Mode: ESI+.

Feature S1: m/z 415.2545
• 89.060 / 73 C4H9O2+
• 103.038 / 6
• 133.086 / 100 C6H13O3+
• 134.091 / 4
• 177.112 / 29 C8H17O4+
• 178.118 / 7
• 221.141 / 9
• 239.150 / 4 C10H23O6+
• 327.208 / 5
• 415.254 / 10 precursor
-> Level 3: C18H38O10 | [M+H]+ | Nonaethylene glycol or isomer | C(COCCOCCOCCO)OCCOCCOCCOCCOCCO. tR 0.7 min.

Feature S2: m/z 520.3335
• 87.044 / 24 C4H7O2+
• 89.059 / 79 C4H9O2+
• 107.070 / 14 C4H11O3+
• 131.073 / 11
• 133.086 / 100 C6H13O3+
• 135.093 / 8
• 146.090 / 8
• 166.089 / 6
• 175.099 / 7
• 177.111 / 70 C8H17O4+
• 210.954 / 7
• 210.991 / 6
• 219.119 / 6
• 221.140 / 43 C13H19NO2+•
• 239.150 / 6
• 259.027 / 7
• 269.907 / 5
• 269.979 / 7
• 283.249 / 6
• 284.177 / 6
• 309.001 / 6
• 311.216 / 6
• 317.991 / 6
• 320.083 / 7
• 340.866 / 5
• 344.002 / 7
• 371.220 / 10
• 387.979 / 7
• 439.010 / 6
• 460.286 / 13
• 503.301 / 64
• 504.306 / 16
• 504.380 / 7
• 515.120 / 10
• 517.302 / 6
• 520.331 / 56 precursor
-> The ion is C22H50NO12+. Class: Organooxygen compounds. Estimated probability 1.00. tR 0.8 min.

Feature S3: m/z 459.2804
• 87.044 / 6 C4H7O2+
• 89.060 / 68 C4H9O2+
• 131.070 / 8 C6H11O3+
• 133.086 / 100 C6H13O3+
• 134.089 / 5
• 177.112 / 29 C8H17O4+
• 221.135 / 5
• 459.277 / 10 precursor
-> Level 3: C20H42O11 | [M+H]+ | decaethylene glycol or isomer | OCCOCCOCCOCCOCCOCCOCCOCCOCCOCCO. tR 0.8 min.

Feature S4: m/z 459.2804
• 87.045 / 5
• 89.060 / 89 C4H9O2+
• 90.063 / 5
• 107.069 / 4 C4H11O3+
• 131.068 / 4
• 133.085 / 100 C6H13O3+
• 177.112 / 34 C8H17O4+
• 178.113 / 4
• 221.140 / 5
• 327.204 / 4
• 415.251 / 8 C18H39O10+ loss of C2H4O
• 459.277 / 10 precursor
-> Tentative: decaethylene glycol (C20H42O11, [M+H]+), C(COCCO)OCCOCCOCCOCCOCCOCCOCCOCCO, or a close isomer. tR 2.4 min.

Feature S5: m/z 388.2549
• 87.045 / 7
• 89.060 / 83 C4H9O2+ (piece *CCOCCO)
• 90.064 / 5
• 133.086 / 83 C6H13O3+ (piece *CCOCCOCCO)
• 134.089 / 7
• 177.112 / 44 C8H17O4+ (piece *CCOCCOCCOCCO)
• 178.117 / 4
• 221.138 / 10
• 283.177 / 10 C15H25NO4+•
• 327.201 / 5 C14H31O8+ (piece *OCCOCCOCCOCCOCCOCCOCCO)
• 371.229 / 100 C16H35O9+ loss of NH3
• 372.232 / 16
-> C16H34O9, seen as [M+NH4]+; assigned to Octaethylene glycol, OCCOCCOCCOCCOCCOCCOCCOCCO. Estimated probability 0.91. tR 2.3 min.
Candidates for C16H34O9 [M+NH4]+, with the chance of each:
0.91 Octaethylene glycol, OCCOCCOCCOCCOCCOCCOCCOCCO
0.09 not listed

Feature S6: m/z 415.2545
• 87.046 / 7
• 89.060 / 94 C4H9O2+ (piece *CCOCCO)
• 90.065 / 8
• 107.071 / 4 C4H11O3+ (piece *OCCOCCO)
• 133.086 / 100 C6H13O3+ (piece *CCOCCOCCO)
• 177.113 / 47 C8H17O4+ (piece *CCOCCOCCOCCO)
• 178.112 / 5
• 221.138 / 9 C10H21O5+ (piece *CCOCCOCCOCCOCCO)
• 283.178 / 5
• 371.234 / 12
• 415.252 / 11 precursor
-> Level 2: Nonaethylene glycol | C18H38O10 | [M+H]+ | OCCOCCOCCOCCOCCOCCOCCOCCOCCO. tR 2.3 min.

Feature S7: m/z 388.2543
• 87.045 / 6 C4H7O2+
• 89.060 / 88 C4H9O2+
• 109.106 / 5
• 133.086 / 100 C6H13O3+
• 134.099 / 4
• 135.101 / 5 C6H15O3+
• 136.071 / 4
• 144.090 / 5
• 157.049 / 4 C7H9O4+
• 177.113 / 37 C11H15NO+•
• 178.119 / 14
• 184.082 / 5 C5H14NO6+
• 209.096 / 5
• 219.125 / 5
• 221.145 / 12
• 229.093 / 5
• 248.002 / 5
• 255.002 / 6
• 262.087 / 4
• 292.061 / 5
• 327.205 / 7
• 340.824 / 4
• 371.228 / 98 C16H35O9+ loss of NH3
• 372.231 / 28
• 373.240 / 5
-> The ion is C16H38NO9+. Class: Organooxygen compounds. Estimated probability 0.99. tR 2.2 min.

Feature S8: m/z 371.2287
• 87.047 / 12
• 89.060 / 100 C4H9O2+
• 107.069 / 8 C4H11O3+
• 127.988 / 4
• 133.086 / 94 C6H13O3+
• 134.086 / 7
• 177.112 / 22 C8H17O4+
• 178.115 / 6
• 283.178 / 7
• 327.199 / 13 C14H31O8+ loss of C2H4O
• 371.228 / 19 precursor
-> The ion is C16H35O9+. Estimated probability 0.99. tR 2.2 min.

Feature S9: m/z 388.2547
• 87.045 / 6 C4H7O2+
• 89.060 / 80 C4H9O2+ (piece *CCOCCO)
• 133.086 / 95 C6H13O3+ (piece *CCOCCOCCO)
• 134.089 / 6
• 177.112 / 49 C8H17O4+ (piece *CCOCCOCCOCCO)
• 221.138 / 10
• 239.149 / 5 C10H23O6+ (piece *OCCOCCOCCOCCOCCO)
• 283.177 / 10
• 327.202 / 10 C14H31O8+ (piece *OCCOCCOCCOCCOCCOCCOCCO)
• 371.227 / 100 C16H35O9+ loss of NH3
• 372.231 / 18
• 388.254 / 5 precursor
-> C16H34O9, seen as [M+NH4]+; assigned to Octaethylene glycol, OCCOCCOCCOCCOCCOCCOCCOCCO. Estimated probability 0.91. tR 2.3 min.
Candidates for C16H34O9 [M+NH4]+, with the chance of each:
0.91 Octaethylene glycol, OCCOCCOCCOCCOCCOCCOCCOCCO
0.09 not listed

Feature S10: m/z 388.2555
• 87.044 / 7 C4H7O2+
• 89.061 / 100 C4H9O2+
• 107.073 / 14
• 112.953 / 8
• 118.978 / 4
• 129.054 / 7 C6H9O3+
• 132.075 / 8
• 133.085 / 64 C6H13O3+
• 134.086 / 21
• 161.131 / 8
• 177.114 / 46 C11H15NO+•
• 189.044 / 5
• 189.873 / 10
• 203.019 / 5
• 221.139 / 11
• 224.928 / 7
• 246.973 / 7
• 263.025 / 5
• 283.179 / 8
• 290.051 / 9
• 297.790 / 5
• 298.008 / 8
• 299.015 / 9
• 318.900 / 10
• 327.188 / 6
• 331.028 / 10
• 334.892 / 8
• 345.113 / 8
• 353.217 / 9 C16H33O8+ loss of H2O + NH3
• 363.835 / 9
• 371.229 / 91 C16H35O9+ loss of NH3
• 372.239 / 4
• 373.228 / 9
• 385.706 / 8
• 386.218 / 8
• 386.354 / 12
-> The ion is C16H38NO9+. Class: Organooxygen compounds. Estimated probability 0.99. tR 0.7 min.

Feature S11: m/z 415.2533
• 89.060 / 100 C4H9O2+
• 133.086 / 85 C6H13O3+
• 134.091 / 6
• 177.112 / 35 C8H17O4+
• 178.112 / 11
• 221.135 / 5
• 327.199 / 5 C14H31O8+ loss of C4H8O2
• 371.229 / 13 C16H35O9+ loss of C2H4O
• 415.252 / 15 precursor
-> [M+H]+ of C18H38O10. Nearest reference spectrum Nonaethylene glycol, OCCOCCOCCOCCOCCOCCOCCOCCOCCO; the fit is partial, so an isomer is as likely. tR 2.3 min.

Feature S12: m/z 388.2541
• 89.060 / 74 C4H9O2+ (piece *CCOCCO)
• 133.086 / 94 C6H13O3+ (piece *CCOCCOCCO)
• 134.090 / 6
• 177.112 / 47 C8H17O4+ (piece *CCOCCOCCOCCO)
• 178.115 / 5
• 221.141 / 12
• 283.175 / 8 C12H27O7+ (piece *OCCOCCOCCOCCOCCOCCO)
• 327.202 / 7 C14H31O8+ (piece *OCCOCCOCCOCCOCCOCCOCCO)
• 371.228 / 100 C16H35O9+ loss of NH3
• 372.232 / 13
• 388.252 / 4 precursor
-> C16H34O9, seen as [M+NH4]+; assigned to Octaethylene glycol, OCCOCCOCCOCCOCCOCCOCCOCCO. Class: Organooxygen compounds. Estimated probability 0.91. tR 2.3 min.
Candidates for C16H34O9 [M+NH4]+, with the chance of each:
0.91 Octaethylene glycol, OCCOCCOCCOCCOCCOCCOCCOCCO
0.09 not listed

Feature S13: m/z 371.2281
• 89.060 / 100 C4H9O2+ (piece *CCOCCO)
• 90.063 / 6
• 107.072 / 4
• 133.086 / 80 C6H13O3+ (piece *CCOCCOCCO)
• 177.112 / 27 C8H17O4+ (piece *CCOCCOCCOCCO)
• 221.138 / 6 C10H21O5+ (piece *CCOCCOCCOCCOCCO)
• 327.200 / 6 C14H31O8+ loss of C2H4O
• 371.228 / 21 precursor
-> C16H34O9, seen as [M+H]+; assigned to Octaethylene glycol, OCCOCCOCCOCCOCCOCCOCCOCCO. Estimated probability 0.92. tR 2.3 min.
Candidates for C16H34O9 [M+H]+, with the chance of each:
0.92 Octaethylene glycol, OCCOCCOCCOCCOCCOCCOCCOCCO
0.08 not listed

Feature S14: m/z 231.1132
• 117.937 / 5
• 130.065 / 17 C9H8N+
• 131.067 / 4
• 141.068 / 5
• 142.063 / 5
• 143.074 / 33 C10H9N+•
• 144.047 / 6
• 144.081 / 24 C10H10N+ loss of C3H5NO2
• 146.060 / 7 C9H8NO+ loss of C4H7NO
• 154.067 / 6
• 157.087 / 17 C11H11N+•
• 158.097 / 100 C11H12N+ loss of C2H3NO2
• 159.097 / 5
• 163.974 / 5
• 168.081 / 26 C12H10N+ loss of CH5NO2
• 169.086 / 4
• 170.092 / 5
• 185.109 / 9
• 188.078 / 18
• 206.079 / 7
• 214.086 / 23 C13H12NO2+ loss of NH3
• 215.087 / 8
-> Level 3: C13H14N2O2 | [M+H]+ | Tetrahydroharman-3-carboxylic acid or isomer | CC1NC(C(=O)O)Cc2c1[nH]c1ccccc21. tR 1.7 min.

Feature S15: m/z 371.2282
• 87.045 / 4
• 89.060 / 100 C4H9O2+
• 133.086 / 92 C6H13O3+
• 134.090 / 5
• 177.112 / 38 C8H17O4+
• 221.139 / 4 C10H21O5+
• 327.201 / 6 C14H31O8+ loss of C2H4O
• 371.227 / 19 precursor
-> The ion is C16H35O9+. Estimated probability 0.99. tR 2.3 min.

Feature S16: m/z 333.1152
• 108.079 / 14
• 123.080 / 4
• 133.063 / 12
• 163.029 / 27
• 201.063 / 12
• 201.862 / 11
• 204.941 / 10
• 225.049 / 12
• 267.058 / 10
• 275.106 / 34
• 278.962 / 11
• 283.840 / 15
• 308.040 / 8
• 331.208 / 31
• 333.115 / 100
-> No annotation. tR 1.3 min.

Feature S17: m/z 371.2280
• 87.045 / 4
• 89.060 / 100 C4H9O2+
• 133.086 / 99 C6H13O3+
• 134.090 / 5
• 177.112 / 37 C8H17O4+
• 221.137 / 6 C10H21O5+
• 327.203 / 5 C14H31O8+ loss of C2H4O
• 371.228 / 25 precursor
-> The ion is C16H35O9+. Estimated probability 0.99. tR 2.3 min.

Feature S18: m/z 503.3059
• 87.046 / 11
• 89.060 / 100 C4H9O2+ (piece *CCOCCO)
• 133.085 / 95 C6H13O3+ (piece *CCOCCOCCO)
• 134.090 / 5
• 177.113 / 35 C8H17O4+ (piece *CCOCCOCCOCCO)
• 221.142 / 4
• 459.278 / 10
• 503.306 / 11 precursor
-> [M+H]+ of undecaethylene glycol (C22H46O12); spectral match. OCCOCCOCCOCCOCCOCCOCCOCCOCCOCCOCCO. tR 0.8 min.

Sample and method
Sample origin: Homo sapiens
Instrument: maXis
Material: feces (swab extract)
Extract: 90% ethanol
Project: AMG 500 09202016
Tags: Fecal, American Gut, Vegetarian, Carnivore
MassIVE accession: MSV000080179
